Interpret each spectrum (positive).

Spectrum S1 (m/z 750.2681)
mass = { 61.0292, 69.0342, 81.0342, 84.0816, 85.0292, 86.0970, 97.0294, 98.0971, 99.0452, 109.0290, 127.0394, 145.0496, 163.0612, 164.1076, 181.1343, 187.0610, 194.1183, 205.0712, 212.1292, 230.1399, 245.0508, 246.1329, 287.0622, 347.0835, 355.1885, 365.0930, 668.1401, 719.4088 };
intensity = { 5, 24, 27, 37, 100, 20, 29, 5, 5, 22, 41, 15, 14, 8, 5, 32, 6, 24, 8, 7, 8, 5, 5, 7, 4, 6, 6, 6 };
ion = ["C2H5O2+", "C4H5O+", "C5H5O+", "", "C4H5O2+", "", "C5H5O2+", "", "C5H7O2+", "C6H5O2+", "C6H7O3+", "C6H9O4+", "C6H11O5+", "C10H14NO+", "", "C8H11O5+", "C11H16NO2+", "C8H13O6+", "C11H18NO3+", "C11H20NO4+", "C6H13O10+", "", "C8H15O11+", "C10H19O13+", "", "", "", ""]
ID: Composition C28H48NO22+; not identified further. Eluted at 33 s.

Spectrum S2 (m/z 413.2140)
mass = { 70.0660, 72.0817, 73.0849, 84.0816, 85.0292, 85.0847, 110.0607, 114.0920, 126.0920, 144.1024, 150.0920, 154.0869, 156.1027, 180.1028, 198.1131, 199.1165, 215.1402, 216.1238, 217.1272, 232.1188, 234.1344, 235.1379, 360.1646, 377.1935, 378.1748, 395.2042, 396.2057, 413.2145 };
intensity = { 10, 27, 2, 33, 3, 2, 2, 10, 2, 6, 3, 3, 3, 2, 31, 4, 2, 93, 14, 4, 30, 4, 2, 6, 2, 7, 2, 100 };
ion = ["C4H8N+", "C4H10N+", "", "C5H10N+", "", "", "", "C6H12NO+", "", "C7H14NO2+", "", "", "", "", "C10H16NO3+", "", "", "C10H18NO4+", "", "C10H18NO5+", "C10H20NO5+", "", "", "C16H29N2O8+", "", "C16H31N2O9+", "", "C16H33N2O10+ precursor"]
ID: C16H33N2O10+; most likely C16H32N2O10 as [M+H]+. No structure assigned. Likely class: Organooxygen compounds. Eluted at 33 s.

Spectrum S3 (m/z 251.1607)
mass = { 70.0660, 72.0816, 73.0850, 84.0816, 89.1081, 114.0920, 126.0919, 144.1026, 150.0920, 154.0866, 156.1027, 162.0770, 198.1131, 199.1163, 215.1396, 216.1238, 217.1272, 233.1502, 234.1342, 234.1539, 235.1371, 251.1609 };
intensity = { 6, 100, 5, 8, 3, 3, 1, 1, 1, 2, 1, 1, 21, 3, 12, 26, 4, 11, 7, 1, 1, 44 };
ion = ["C4H8N+", "C4H10N+", "", "C5H10N+", "", "", "", "", "", "", "", "", "C10H16NO3+", "", "C10H19N2O3+", "C10H18NO4+", "", "C10H21N2O4+", "C10H20NO5+", "", "", "C10H23N2O5+ precursor"]
ID: C10H23N2O5+; most likely C10H22N2O5 as [M+H]+. No structure assigned. Likely class: Organooxygen compounds. Eluted at 33 s.
Candidates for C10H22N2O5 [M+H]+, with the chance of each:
NCCCCNCC(=O)C(O)C(O)C(O)CO (in silico), p=5%
NCCCCNC1C(O)OC(CO)C(O)C1O (in silico), p=4%
NCCCCNCC1(O)OC(CO)C(O)C1O (in silico), p=4%
NCCCCNC(C=O)C(O)C(O)C(O)CO (in silico), p=3%
none of these, p=84%

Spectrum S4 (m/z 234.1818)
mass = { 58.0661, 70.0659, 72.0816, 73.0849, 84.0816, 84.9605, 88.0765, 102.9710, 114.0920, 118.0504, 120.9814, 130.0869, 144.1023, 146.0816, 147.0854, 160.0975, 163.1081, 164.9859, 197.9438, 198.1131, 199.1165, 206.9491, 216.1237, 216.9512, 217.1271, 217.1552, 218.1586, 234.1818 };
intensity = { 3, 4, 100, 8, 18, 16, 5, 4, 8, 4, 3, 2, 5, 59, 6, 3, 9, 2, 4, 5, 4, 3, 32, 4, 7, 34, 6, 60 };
ion = ["", "C4H8N+", "C4H10N+", "", "C5H10N+", "", "C4H10NO+", "", "C6H12NO+", "C4H8NO3+", "", "", "C7H14NO2+", "C6H12NO3+", "", "", "C6H15N2O3+", "", "", "", "", "", "", "", "", "C10H21N2O3+", "", "C10H24N3O3+ precursor"]
ID: C10H24N3O3+; most likely C10H23N3O3 as [M+H]+. No structure assigned. Eluted at 34 s.
Candidates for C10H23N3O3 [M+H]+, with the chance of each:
NCCCCNCCCNC(=O)C(O)CO (in silico), p=17%
NCCCNCCCCNC(=O)C(O)CO (in silico), p=5%
none of these, p=78%

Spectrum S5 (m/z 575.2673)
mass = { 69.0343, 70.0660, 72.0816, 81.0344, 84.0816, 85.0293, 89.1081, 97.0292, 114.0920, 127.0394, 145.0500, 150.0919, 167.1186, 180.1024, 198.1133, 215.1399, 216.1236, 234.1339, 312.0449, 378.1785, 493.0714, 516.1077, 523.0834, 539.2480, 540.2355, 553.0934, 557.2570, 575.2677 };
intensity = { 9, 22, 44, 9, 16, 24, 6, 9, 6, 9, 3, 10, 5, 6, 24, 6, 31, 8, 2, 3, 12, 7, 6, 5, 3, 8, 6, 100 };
ion = ["C4H5O+", "C4H8N+", "C4H10N+", "C5H5O+", "C5H10N+", "C4H5O2+", "C4H13N2+", "C5H5O2+", "C6H12NO+", "C6H7O3+", "C6H9O4+", "C9H12NO+", "C9H15N2O+", "C10H14NO2+", "C10H16NO3+", "C10H19N2O3+", "C10H18NO4+", "C10H20NO5+", "", "C16H28NO9+", "", "", "", "C22H39N2O13+", "", "", "C22H41N2O14+", "C22H43N2O15+ precursor"]
ID: C22H43N2O15+; most likely C22H42N2O15 as [M+H]+. No structure assigned. Eluted at 35 s.

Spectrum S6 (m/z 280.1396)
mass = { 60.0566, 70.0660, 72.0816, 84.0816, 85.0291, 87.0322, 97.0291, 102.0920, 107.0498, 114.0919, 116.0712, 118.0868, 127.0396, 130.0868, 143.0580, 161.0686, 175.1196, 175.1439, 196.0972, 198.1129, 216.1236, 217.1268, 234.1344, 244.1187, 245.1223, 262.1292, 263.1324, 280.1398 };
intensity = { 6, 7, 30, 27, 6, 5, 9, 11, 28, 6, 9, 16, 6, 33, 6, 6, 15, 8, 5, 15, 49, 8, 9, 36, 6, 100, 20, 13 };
ion = ["", "C4H8N+", "C4H10N+", "C5H10N+", "C4H5O2+", "", "C5H5O2+", "C5H12NO+", "C7H7O+", "C6H12NO+", "C5H10NO2+", "C5H12NO2+", "C6H7O3+", "C6H12NO2+", "", "", "", "", "C10H14NO3+", "C10H16NO3+", "C10H18NO4+", "", "C10H20NO5+", "C11H18NO5+", "", "C11H20NO6+", "", "C11H22NO7+ precursor"]
ID: C11H22NO7+; most likely C11H21NO7 as [M+H]+. No structure assigned. Likely class: Carboxylic acids and derivatives. Eluted at 40 s.
Candidates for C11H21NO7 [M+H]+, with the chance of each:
N-(1-Deoxy-1-fructosyl)valine, CC(C)C(NCC1(O)OC(CO)C(O)C1O)C(=O)O, p=15%
CC(C)C(NCC(=O)C(O)C(O)C(O)CO)C(=O)O, p=8%
N-(1-deoxy-fructopyranos-1-yl)-valine betaine, CC(C)C(NCC1(O)OCC(O)C(O)C1O)C(=O)O, p=7%
none of these, p=70%

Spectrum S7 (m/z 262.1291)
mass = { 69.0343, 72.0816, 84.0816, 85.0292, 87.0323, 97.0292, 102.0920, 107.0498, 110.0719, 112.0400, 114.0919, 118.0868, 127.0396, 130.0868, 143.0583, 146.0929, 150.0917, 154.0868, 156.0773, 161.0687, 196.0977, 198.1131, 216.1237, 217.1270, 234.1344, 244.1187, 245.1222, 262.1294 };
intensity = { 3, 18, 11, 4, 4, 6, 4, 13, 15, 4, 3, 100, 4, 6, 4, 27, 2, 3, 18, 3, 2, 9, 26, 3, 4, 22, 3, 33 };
ion = ["", "C4H10N+", "C5H10N+", "C4H5O2+", "", "C5H5O2+", "", "C7H7O+", "", "", "", "C5H12NO2+", "", "C6H12NO2+", "", "", "", "", "", "", "", "C10H16NO3+", "C10H18NO4+", "", "C10H20NO5+", "C11H18NO5+", "", "C11H20NO6+ precursor"]
ID: Composition C11H20NO6+; not identified further. Likely class: Carboxylic acids and derivatives. Eluted at 40 s.

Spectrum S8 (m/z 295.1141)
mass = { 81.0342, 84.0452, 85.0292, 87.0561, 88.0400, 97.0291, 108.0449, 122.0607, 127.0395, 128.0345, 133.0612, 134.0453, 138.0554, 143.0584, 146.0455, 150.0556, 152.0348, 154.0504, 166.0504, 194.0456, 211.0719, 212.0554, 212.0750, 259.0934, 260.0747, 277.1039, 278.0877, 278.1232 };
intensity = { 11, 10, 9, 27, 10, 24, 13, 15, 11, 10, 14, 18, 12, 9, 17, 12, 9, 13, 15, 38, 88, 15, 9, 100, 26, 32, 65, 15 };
ion = ["C5H5O+", "C4H6NO+", "C4H5O2+", "C3H7N2O+", "C3H6NO2+", "C5H5O2+", "C6H6NO+", "C7H8NO+", "C6H7O3+", "C5H6NO3+", "C4H9N2O3+", "C4H8NO4+", "C7H8NO2+", "", "C5H8NO4+", "C8H8NO2+", "C7H6NO3+", "C7H8NO3+", "C8H8NO3+", "C9H8NO4+", "C9H11N2O4+", "", "", "C10H15N2O6+", "", "C10H17N2O7+", "C10H16NO8+", ""]
ID: C10H19N2O8+; most likely C10H18N2O8 as [M+H]+. No structure assigned. Eluted at 41 s.
Candidates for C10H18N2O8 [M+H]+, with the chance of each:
Fructose-asparagine, NC(=O)CC(NCC(=O)C(O)C(O)C(O)CO)C(=O)O, p=19%
NC(=O)CC(NC(C=O)C(O)C(O)C(O)CO)C(=O)O (in silico), p=3%
none of these, p=78%

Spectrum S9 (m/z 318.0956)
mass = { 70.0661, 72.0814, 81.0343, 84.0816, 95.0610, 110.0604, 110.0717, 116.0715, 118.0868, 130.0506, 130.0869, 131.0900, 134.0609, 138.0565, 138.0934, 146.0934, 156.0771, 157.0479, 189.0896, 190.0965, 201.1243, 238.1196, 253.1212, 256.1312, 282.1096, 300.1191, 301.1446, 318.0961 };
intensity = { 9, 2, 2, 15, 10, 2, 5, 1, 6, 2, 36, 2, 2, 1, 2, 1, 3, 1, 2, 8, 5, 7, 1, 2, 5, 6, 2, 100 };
ion = ["C4H8N+", "C4H10N+", "C5H5O+", "C5H10N+", "", "C6H8NO+", "", "C5H10NO2+", "C5H12NO2+", "C5H8NO3+", "C6H12NO2+", "", "C8H8NO+", "", "", "", "", "", "", "", "", "", "", "", "", "", "", "C11H21KNO7+ precursor"]
ID: C11H21KNO7+; most likely C11H21NO7 as [M+K]+. No structure assigned. Likely class: Carboxylic acids and derivatives. Another ion of the same compound would help confirm this. Eluted at 41 s.

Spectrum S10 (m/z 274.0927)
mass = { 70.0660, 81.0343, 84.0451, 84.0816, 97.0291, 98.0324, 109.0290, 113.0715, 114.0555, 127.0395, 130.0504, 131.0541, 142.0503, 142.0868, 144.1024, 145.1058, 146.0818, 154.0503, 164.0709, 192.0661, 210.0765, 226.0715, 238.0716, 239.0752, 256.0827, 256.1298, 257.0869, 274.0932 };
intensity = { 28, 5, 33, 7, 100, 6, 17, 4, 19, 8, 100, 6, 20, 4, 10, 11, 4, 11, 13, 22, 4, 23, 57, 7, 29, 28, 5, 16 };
ion = ["C4H8N+", "C5H5O+", "C4H6NO+", "C5H10N+", "C5H5O2+", "", "C6H5O2+", "", "C5H8NO2+", "C6H7O3+", "C5H8NO3+", "", "C6H8NO3+", "C7H12NO2+", "C7H14NO2+", "", "C6H12NO3+", "C7H8NO3+", "C9H10NO2+", "C10H10NO3+", "", "C10H12NO5+", "C11H12NO5+", "", "C11H14NO6+", "", "", "C11H16NO7+ precursor"]
ID: Composition C11H16NO7+; not identified further. Likely class: Carboxylic acids and derivatives. Eluted at 41 s.
Candidates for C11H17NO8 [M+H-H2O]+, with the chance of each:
N-Fructosyl pyroglutamate, O=C(O)C1CCC(=O)N1CC1(O)OC(CO)C(O)C1O, p=12%
O=C(O)C1CCC(=O)N1CC1(O)OCC(O)C(O)C1O, p=7%
O=C(CN1C(=O)CCC1C(=O)O)C(O)C(O)C(O)CO, p=4%
none of these, p=77%

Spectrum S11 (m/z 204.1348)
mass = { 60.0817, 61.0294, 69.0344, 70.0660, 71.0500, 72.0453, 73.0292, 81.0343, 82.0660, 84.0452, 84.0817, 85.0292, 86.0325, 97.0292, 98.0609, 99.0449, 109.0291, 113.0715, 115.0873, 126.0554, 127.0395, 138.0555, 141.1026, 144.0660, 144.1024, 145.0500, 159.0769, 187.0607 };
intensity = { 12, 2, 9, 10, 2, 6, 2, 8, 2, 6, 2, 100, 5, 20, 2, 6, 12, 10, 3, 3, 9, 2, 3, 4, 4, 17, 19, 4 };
ion = ["C3H10N+", "", "C4H5O+", "C4H8N+", "", "C3H6NO+", "", "C5H5O+", "", "C4H6NO+", "", "C4H5O2+", "", "C5H5O2+", "", "C5H7O2+", "C6H5O2+", "C5H9N2O+", "", "", "", "", "", "", "C7H14NO2+", "", "C6H11N2O3+", ""]
ID: Best ion formula, uncertain: C8H18N3O3+. Eluted at 43 s.

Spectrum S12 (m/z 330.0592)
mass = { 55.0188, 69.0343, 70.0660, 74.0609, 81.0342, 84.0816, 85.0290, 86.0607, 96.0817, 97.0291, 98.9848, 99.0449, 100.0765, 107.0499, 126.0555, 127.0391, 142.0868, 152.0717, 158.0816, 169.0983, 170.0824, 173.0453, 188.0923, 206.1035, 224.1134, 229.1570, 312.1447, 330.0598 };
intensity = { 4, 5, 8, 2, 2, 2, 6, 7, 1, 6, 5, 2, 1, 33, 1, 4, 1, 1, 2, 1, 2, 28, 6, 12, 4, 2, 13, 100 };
ion = ["C3H3O+", "C4H5O+", "C4H8N+", "C3H8NO+", "C5H5O+", "C5H10N+", "C4H5O2+", "C4H8NO+", "C6H10N+", "C5H5O2+", "C2H4KO2+", "C5H7O2+", "C5H10NO+", "C7H7O+", "C6H8NO2+", "C6H7O3+", "", "", "C7H12NO3+", "", "C8H12NO3+", "C7H9O5+", "C8H14NO4+", "C8H16NO5+", "", "", "", "C11H17KNO8+ precursor"]
ID: Composition C11H17KNO8+; not identified further. Another ion of the same compound would help confirm this. Eluted at 43 s.

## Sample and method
Source: Cyrtopodium glutiniferum
Acquired on: Q Exactive Plus
Preparation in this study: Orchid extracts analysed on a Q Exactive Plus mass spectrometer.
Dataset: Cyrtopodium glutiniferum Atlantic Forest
